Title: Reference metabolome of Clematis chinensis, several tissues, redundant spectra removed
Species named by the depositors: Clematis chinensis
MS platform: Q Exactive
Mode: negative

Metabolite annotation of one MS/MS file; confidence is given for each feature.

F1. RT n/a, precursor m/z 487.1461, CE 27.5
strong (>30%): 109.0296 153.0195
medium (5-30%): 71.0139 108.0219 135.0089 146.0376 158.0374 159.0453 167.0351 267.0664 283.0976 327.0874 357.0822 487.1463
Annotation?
Likely formula C21H28O13 ([M-H]-, ion C21H27O13-). Confidence 0.99.
Peaks: 487.1463 C21H27O13- (precursor); 357.0822 C15H17O10-; 327.0874 C18H15O6-; 267.0664 C16H11O4-; 167.0351 C8H7O4-; 159.0453 C10H7O2-; 153.0195 C7H5O4-; 109.0296 C6H5O2-; 71.0139 C3H3O2-

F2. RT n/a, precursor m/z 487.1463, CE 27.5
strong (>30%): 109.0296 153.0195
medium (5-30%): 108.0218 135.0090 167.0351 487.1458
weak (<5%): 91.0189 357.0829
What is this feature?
Likely formula C21H28O13 ([M-H]-, ion C21H27O13-). Confidence 0.99.
Peaks: 487.1458 C21H27O13- (precursor); 357.0829 C15H17O10-; 167.0351 C8H7O4-; 153.0195 C7H5O4-; 109.0296 C6H5O2-

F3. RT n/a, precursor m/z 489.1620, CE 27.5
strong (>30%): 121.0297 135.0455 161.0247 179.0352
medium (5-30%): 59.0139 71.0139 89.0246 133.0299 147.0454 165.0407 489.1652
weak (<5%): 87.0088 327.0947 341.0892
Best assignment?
The ion is C21H29O13-. Likely class: Fatty Acyls. Confidence 1.00.
Peaks: 489.1652 C21H29O13- (precursor); 341.0892 C15H17O9-; 327.0947 C11H19O11-; 179.0352 C9H7O4-; 165.0407 C5H9O6-; 161.0247 C9H5O3-; 147.0454 C9H7O2-; 135.0455 C8H7O2-; 133.0299 C8H5O2-; 121.0297 C7H5O2-; 89.0246 C3H5O3-; 87.0088 C3H3O3-; 71.0139 C3H3O2-; 59.0139 C2H3O2-

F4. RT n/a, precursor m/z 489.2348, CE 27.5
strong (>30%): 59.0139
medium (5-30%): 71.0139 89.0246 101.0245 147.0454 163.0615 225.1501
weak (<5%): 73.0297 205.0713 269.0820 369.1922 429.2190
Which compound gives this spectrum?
The ion is C23H37O11-. Confidence 0.92.
Peaks: 369.1922 C19H29O7-; 225.1501 C13H21O3-; 163.0615 C6H11O5-; 147.0454 C9H7O2-; 101.0245 C4H5O3-; 89.0246 C3H5O3-; 73.0297 C3H5O2-; 71.0139 C3H3O2-; 59.0139 C2H3O2-

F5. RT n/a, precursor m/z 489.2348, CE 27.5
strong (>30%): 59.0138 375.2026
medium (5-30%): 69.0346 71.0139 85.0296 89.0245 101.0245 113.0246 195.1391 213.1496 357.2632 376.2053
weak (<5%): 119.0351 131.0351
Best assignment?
Tentative composition C23H37O11-. Confidence 0.87.
Peaks: 375.2026 C18H31O8-; 213.1496 C12H21O3-; 195.1391 C12H19O2-; 119.0351 C4H7O4-; 113.0246 C5H5O3-; 101.0245 C4H5O3-; 89.0245 C3H5O3-; 85.0296 C4H5O2-; 71.0139 C3H3O2-; 69.0346 C4H5O-; 59.0138 C2H3O2-

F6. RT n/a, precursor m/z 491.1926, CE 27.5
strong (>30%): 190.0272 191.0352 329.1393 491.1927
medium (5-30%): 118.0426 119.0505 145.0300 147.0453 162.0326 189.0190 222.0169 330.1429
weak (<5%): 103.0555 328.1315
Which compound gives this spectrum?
Likely formula C25H32O10 ([M-H]-, ion C25H31O10-). Confidence 0.99.
Peaks: 491.1927 C25H31O10- (precursor); 329.1393 C19H21O5-; 191.0352 C10H7O4-; 190.0272 C10H6O4-•; 147.0453 C9H7O2-; 145.0300 C9H5O2-; 119.0505 C8H7O-; 103.0555 C8H7-

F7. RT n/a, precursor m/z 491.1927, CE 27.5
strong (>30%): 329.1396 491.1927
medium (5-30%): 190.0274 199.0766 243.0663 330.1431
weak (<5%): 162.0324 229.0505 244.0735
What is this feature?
Likely formula C25H32O10 ([M-H]-, ion C25H31O10-). Confidence 0.99.
Peaks: 491.1927 C25H31O10- (precursor); 329.1396 C19H21O5-; 243.0663 C14H11O4-; 229.0505 C13H9O4-; 199.0766 C13H11O2-; 190.0274 C10H6O4-•

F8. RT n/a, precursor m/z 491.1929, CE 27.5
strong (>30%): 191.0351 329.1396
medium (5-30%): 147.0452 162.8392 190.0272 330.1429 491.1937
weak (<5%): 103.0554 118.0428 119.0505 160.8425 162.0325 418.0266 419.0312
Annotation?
Likely formula C25H32O10 ([M-H]-, ion C25H31O10-). Confidence 0.98.
Peaks: 491.1937 C25H31O10- (precursor); 329.1396 C19H21O5-; 191.0351 C10H7O4-; 190.0272 C10H6O4-•; 147.0452 C9H7O2-; 119.0505 C8H7O-

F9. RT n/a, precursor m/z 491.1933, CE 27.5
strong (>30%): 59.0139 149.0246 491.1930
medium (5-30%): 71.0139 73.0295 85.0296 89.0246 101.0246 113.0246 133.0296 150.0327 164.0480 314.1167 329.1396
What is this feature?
Likely formula C25H32O10 ([M-H]-, ion C25H31O10-). Confidence 0.95.
Peaks: 491.1930 C25H31O10- (precursor); 329.1396 C19H21O5-; 314.1167 C18H18O5-•; 164.0480 C9H8O3-•; 150.0327 C8H6O3-•; 149.0246 C8H5O3-; 133.0296 C8H5O2-; 113.0246 C5H5O3-; 101.0246 C4H5O3-; 89.0246 C3H5O3-; 85.0296 C4H5O2-; 73.0295 C3H5O2-; 71.0139 C3H3O2-; 59.0139 C2H3O2-

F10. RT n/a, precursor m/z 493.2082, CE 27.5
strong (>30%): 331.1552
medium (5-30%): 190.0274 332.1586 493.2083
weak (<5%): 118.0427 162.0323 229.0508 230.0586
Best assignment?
Likely formula C25H34O10 ([M-H]-, ion C25H33O10-). Confidence 0.98.
Peaks: 493.2083 C25H33O10- (precursor); 331.1552 C19H23O5-; 190.0274 C10H6O4-•

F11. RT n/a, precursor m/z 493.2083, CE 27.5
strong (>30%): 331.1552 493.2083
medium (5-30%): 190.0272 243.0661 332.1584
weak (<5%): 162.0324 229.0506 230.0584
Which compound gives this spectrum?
Likely formula C25H34O10 ([M-H]-, ion C25H33O10-). Confidence 0.98.
Peaks: 493.2083 C25H33O10- (precursor); 331.1552 C19H23O5-; 243.0661 C14H11O4-; 190.0272 C10H6O4-•

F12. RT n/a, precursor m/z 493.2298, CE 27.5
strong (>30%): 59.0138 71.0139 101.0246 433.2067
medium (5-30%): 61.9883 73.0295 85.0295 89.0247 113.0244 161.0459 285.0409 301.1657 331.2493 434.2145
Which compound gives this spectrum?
The ion is C22H37O12-. Confidence 0.99.
Peaks: 433.2067 C20H33O10-; 331.2493 C18H35O5-; 301.1657 C15H25O6-; 161.0459 C6H9O5-; 113.0244 C5H5O3-; 101.0246 C4H5O3-; 89.0247 C3H5O3-; 85.0295 C4H5O2-; 73.0295 C3H5O2-; 71.0139 C3H3O2-; 59.0138 C2H3O2-

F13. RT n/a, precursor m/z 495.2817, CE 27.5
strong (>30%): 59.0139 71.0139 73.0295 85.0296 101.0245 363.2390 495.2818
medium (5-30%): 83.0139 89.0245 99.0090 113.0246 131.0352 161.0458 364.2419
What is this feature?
Likely formula C23H44O11 ([M-H]-, ion C23H43O11-). Likely class: Fatty Acyls. Confidence 0.99.
Peaks: 495.2818 C23H43O11- (precursor); 363.2390 C18H35O7-; 161.0458 C6H9O5-; 131.0352 C5H7O4-; 113.0246 C5H5O3-; 101.0245 C4H5O3-; 99.0090 C4H3O3-; 89.0245 C3H5O3-; 85.0296 C4H5O2-; 83.0139 C4H3O2-; 73.0295 C3H5O2-; 71.0139 C3H3O2-; 59.0139 C2H3O2-

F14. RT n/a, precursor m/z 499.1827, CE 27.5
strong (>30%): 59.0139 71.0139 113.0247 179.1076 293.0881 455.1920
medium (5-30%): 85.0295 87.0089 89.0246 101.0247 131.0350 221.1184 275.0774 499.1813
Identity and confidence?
The ion is C23H31O12-. Confidence 0.99.
Peaks: 499.1813 C23H31O12- (precursor); 455.1920 C22H31O10-; 293.0881 C11H17O9-; 275.0774 C11H15O8-; 221.1184 C13H17O3-; 179.1076 C11H15O2-; 131.0350 C5H7O4-; 113.0247 C5H5O3-; 101.0247 C4H5O3-; 89.0246 C3H5O3-; 87.0089 C3H3O3-; 85.0295 C4H5O2-; 71.0139 C3H3O2-; 59.0139 C2H3O2-

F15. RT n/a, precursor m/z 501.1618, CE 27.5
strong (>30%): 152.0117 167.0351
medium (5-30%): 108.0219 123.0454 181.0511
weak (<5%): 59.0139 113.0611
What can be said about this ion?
Likely formula C22H30O13 ([M-H]-, ion C22H29O13-). Likely class: Tannins. Confidence 0.88.
Peaks: 181.0511 C9H9O4-; 167.0351 C8H7O4-; 152.0117 C7H4O4-•; 123.0454 C7H7O2-; 108.0219 C6H4O2-•

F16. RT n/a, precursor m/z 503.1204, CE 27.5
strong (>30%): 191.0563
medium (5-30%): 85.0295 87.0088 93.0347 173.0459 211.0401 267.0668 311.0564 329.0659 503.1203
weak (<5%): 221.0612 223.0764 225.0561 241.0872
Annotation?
Likely formula C24H24O12 ([M-H]-, ion C24H23O12-). Confidence 0.99.
Peaks: 503.1203 C24H23O12- (precursor); 329.0659 C17H13O7-; 311.0564 C17H11O6-; 267.0668 C16H11O4-; 241.0872 C15H13O3-; 225.0561 C14H9O3-; 223.0764 C15H11O2-; 221.0612 C15H9O2-; 211.0401 C13H7O3-; 191.0563 C7H11O6-; 173.0459 C7H9O5-; 93.0347 C6H5O-; 87.0088 C3H3O3-; 85.0295 C4H5O2-

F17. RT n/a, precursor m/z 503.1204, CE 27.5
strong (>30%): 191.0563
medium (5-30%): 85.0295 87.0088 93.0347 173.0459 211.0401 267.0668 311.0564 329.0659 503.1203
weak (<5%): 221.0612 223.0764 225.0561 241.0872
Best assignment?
Likely formula C24H24O12 ([M-H]-, ion C24H23O12-). Confidence 0.99.
Peaks: 503.1203 C24H23O12- (precursor); 329.0659 C17H13O7-; 311.0564 C17H11O6-; 267.0668 C16H11O4-; 241.0872 C15H13O3-; 225.0561 C14H9O3-; 223.0764 C15H11O2-; 221.0612 C15H9O2-; 211.0401 C13H7O3-; 191.0563 C7H11O6-; 173.0459 C7H9O5-; 93.0347 C6H5O-; 87.0088 C3H3O3-; 85.0295 C4H5O2-

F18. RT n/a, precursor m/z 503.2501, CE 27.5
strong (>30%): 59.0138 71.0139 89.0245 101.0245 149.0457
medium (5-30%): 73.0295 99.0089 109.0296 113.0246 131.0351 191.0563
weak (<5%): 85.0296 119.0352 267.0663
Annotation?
Likely formula C24H40O11 ([M-H]-, ion C24H39O11-). Confidence 0.95.
Peaks: 267.0663 C16H11O4-; 191.0563 C7H11O6-; 149.0457 C5H9O5-; 131.0351 C5H7O4-; 113.0246 C5H5O3-; 109.0296 C6H5O2-; 101.0245 C4H5O3-; 99.0089 C4H3O3-; 89.0245 C3H5O3-; 85.0296 C4H5O2-; 73.0295 C3H5O2-; 71.0139 C3H3O2-; 59.0138 C2H3O2-

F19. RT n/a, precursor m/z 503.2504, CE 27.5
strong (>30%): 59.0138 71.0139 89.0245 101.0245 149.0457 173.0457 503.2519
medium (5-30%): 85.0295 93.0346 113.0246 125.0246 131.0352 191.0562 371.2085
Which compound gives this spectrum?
Likely formula C24H40O11 ([M-H]-, ion C24H39O11-). Confidence 0.97.
Peaks: 503.2519 C24H39O11- (precursor); 371.2085 C19H31O7-; 191.0562 C7H11O6-; 173.0457 C7H9O5-; 149.0457 C5H9O5-; 131.0352 C5H7O4-; 125.0246 C6H5O3-; 113.0246 C5H5O3-; 101.0245 C4H5O3-; 93.0346 C6H5O-; 89.0245 C3H5O3-; 85.0295 C4H5O2-; 71.0139 C3H3O2-; 59.0138 C2H3O2-

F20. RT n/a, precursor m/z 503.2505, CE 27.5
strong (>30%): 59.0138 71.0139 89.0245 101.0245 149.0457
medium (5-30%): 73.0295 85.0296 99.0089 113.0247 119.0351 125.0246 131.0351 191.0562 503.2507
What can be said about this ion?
Likely formula C24H40O11 ([M-H]-, ion C24H39O11-). Confidence 0.97.
Peaks: 503.2507 C24H39O11- (precursor); 191.0562 C7H11O6-; 149.0457 C5H9O5-; 131.0351 C5H7O4-; 125.0246 C6H5O3-; 119.0351 C4H7O4-; 113.0247 C5H5O3-; 101.0245 C4H5O3-; 99.0089 C4H3O3-; 89.0245 C3H5O3-; 85.0296 C4H5O2-; 73.0295 C3H5O2-; 71.0139 C3H3O2-; 59.0138 C2H3O2-

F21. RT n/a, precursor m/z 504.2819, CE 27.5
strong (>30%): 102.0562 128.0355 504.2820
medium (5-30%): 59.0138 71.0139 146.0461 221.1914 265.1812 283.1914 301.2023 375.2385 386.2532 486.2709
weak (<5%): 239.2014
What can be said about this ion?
Likely formula C24H43NO10 ([M-H]-, ion C24H42NO10-). Likely class: Carboxylic acids and derivatives. Confidence 0.99.
Peaks: 504.2820 C24H42NO10- (precursor); 486.2709 C24H40NO9-; 375.2385 C19H35O7-; 301.2023 C16H29O5-; 283.1914 C16H27O4-; 265.1812 C16H25O3-; 239.2014 C15H27O2-; 221.1914 C15H25O-; 146.0461 C5H8NO4-; 128.0355 C5H6NO3-; 102.0562 C4H8NO2-; 71.0139 C3H3O2-; 59.0138 C2H3O2-

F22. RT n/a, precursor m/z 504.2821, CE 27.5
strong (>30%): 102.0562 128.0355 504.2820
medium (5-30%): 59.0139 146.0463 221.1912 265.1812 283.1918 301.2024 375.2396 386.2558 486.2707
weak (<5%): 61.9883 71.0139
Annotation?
Likely formula C24H43NO10 ([M-H]-, ion C24H42NO10-). Likely class: Carboxylic acids and derivatives. Confidence 0.99.
Peaks: 504.2820 C24H42NO10- (precursor); 486.2707 C24H40NO9-; 386.2558 C20H36NO6-; 375.2396 C19H35O7-; 301.2024 C16H29O5-; 283.1918 C16H27O4-; 265.1812 C16H25O3-; 221.1912 C15H25O-; 146.0463 C5H8NO4-; 128.0355 C5H6NO3-; 102.0562 C4H8NO2-; 71.0139 C3H3O2-; 59.0139 C2H3O2-

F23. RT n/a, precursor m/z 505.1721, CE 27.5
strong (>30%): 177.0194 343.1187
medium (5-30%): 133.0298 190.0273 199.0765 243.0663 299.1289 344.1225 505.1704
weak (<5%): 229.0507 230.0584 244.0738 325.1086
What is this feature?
Likely formula C25H30O11 ([M-H]-, ion C25H29O11-). Confidence 0.98.
Peaks: 505.1704 C25H29O11- (precursor); 343.1187 C19H19O6-; 325.1086 C19H17O5-; 299.1289 C18H19O4-; 243.0663 C14H11O4-; 229.0507 C13H9O4-; 199.0765 C13H11O2-; 190.0273 C10H6O4-•; 177.0194 C9H5O4-; 133.0298 C8H5O2-

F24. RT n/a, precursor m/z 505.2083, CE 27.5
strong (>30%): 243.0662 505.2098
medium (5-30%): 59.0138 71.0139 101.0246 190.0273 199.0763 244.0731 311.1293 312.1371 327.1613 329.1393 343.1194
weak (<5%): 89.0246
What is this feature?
Likely formula C26H34O10 ([M-H]-, ion C26H33O10-). Confidence 0.96.
Peaks: 505.2098 C26H33O10- (precursor); 343.1194 C19H19O6-; 329.1393 C19H21O5-; 327.1613 C20H23O4-; 312.1371 C19H20O4-•; 311.1293 C19H19O4-; 243.0662 C14H11O4-; 199.0763 C13H11O2-; 190.0273 C10H6O4-•; 101.0246 C4H5O3-; 89.0246 C3H5O3-; 71.0139 C3H3O2-; 59.0138 C2H3O2-

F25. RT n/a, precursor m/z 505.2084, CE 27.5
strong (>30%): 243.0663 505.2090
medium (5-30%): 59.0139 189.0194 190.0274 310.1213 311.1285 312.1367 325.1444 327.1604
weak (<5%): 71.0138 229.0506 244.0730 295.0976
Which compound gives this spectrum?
Likely formula C26H34O10 ([M-H]-, ion C26H33O10-). Confidence 0.99.
Peaks: 505.2090 C26H33O10- (precursor); 327.1604 C20H23O4-; 325.1444 C20H21O4-; 312.1367 C19H20O4-•; 311.1285 C19H19O4-; 310.1213 C19H18O4-•; 295.0976 C18H15O4-; 243.0663 C14H11O4-; 229.0506 C13H9O4-; 190.0274 C10H6O4-•; 71.0138 C3H3O2-; 59.0139 C2H3O2-

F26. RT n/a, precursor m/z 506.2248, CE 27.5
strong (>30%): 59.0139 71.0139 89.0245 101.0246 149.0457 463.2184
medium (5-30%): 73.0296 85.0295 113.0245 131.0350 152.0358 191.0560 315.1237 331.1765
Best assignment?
Tentative composition C22H36NO12-. Confidence 0.76.
Peaks: 463.2184 C21H35O11-; 331.1765 C16H27O7-; 191.0560 C7H11O6-; 152.0358 C7H6NO3-; 149.0457 C5H9O5-; 131.0350 C5H7O4-; 113.0245 C5H5O3-; 101.0246 C4H5O3-; 89.0245 C3H5O3-; 85.0295 C4H5O2-; 73.0296 C3H5O2-; 71.0139 C3H3O2-; 59.0139 C2H3O2-

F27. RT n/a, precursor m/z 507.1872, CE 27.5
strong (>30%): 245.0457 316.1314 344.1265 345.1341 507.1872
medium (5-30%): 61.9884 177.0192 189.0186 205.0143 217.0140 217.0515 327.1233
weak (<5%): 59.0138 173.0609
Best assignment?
Likely formula C25H32O11 ([M-H]-, ion C25H31O11-). Confidence 0.99.
Peaks: 507.1872 C25H31O11- (precursor); 345.1341 C19H21O6-; 344.1265 C19H20O6-•; 327.1233 C19H19O5-; 316.1314 C18H20O5-•; 245.0457 C13H9O5-; 217.0515 C12H9O4-; 177.0192 C9H5O4-; 173.0609 C11H9O2-; 59.0138 C2H3O2-

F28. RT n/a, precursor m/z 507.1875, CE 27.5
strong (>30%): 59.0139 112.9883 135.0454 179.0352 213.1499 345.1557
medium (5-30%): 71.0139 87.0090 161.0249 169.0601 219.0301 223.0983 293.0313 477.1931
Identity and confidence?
Likely formula C25H32O11 ([M-H]-, ion C25H31O11-). Confidence 0.97.
Peaks: 345.1557 C16H25O8-; 293.0313 C13H9O8-; 223.0983 C12H15O4-; 219.0301 C11H7O5-; 213.1499 C12H21O3-; 179.0352 C9H7O4-; 161.0249 C9H5O3-; 135.0454 C8H7O2-; 112.9883 C4HO4-; 87.0090 C3H3O3-; 71.0139 C3H3O2-; 59.0139 C2H3O2-

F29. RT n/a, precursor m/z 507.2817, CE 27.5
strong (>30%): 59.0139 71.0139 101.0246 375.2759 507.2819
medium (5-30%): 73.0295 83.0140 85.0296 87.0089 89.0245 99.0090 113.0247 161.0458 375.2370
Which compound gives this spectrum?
Likely formula C24H44O11 ([M-H]-, ion C24H43O11-). Confidence 0.95.
Peaks: 507.2819 C24H43O11- (precursor); 375.2759 C20H39O6-; 161.0458 C6H9O5-; 113.0247 C5H5O3-; 101.0246 C4H5O3-; 99.0090 C4H3O3-; 89.0245 C3H5O3-; 87.0089 C3H3O3-; 85.0296 C4H5O2-; 83.0140 C4H3O2-; 73.0295 C3H5O2-; 71.0139 C3H3O2-; 59.0139 C2H3O2-

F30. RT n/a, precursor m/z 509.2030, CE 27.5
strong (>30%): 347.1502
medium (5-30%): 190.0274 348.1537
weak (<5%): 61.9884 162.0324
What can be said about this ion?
Likely formula C25H34O11 ([M-H]-, ion C25H33O11-). Confidence 0.99.
Peaks: 347.1502 C19H23O6-; 190.0274 C10H6O4-•
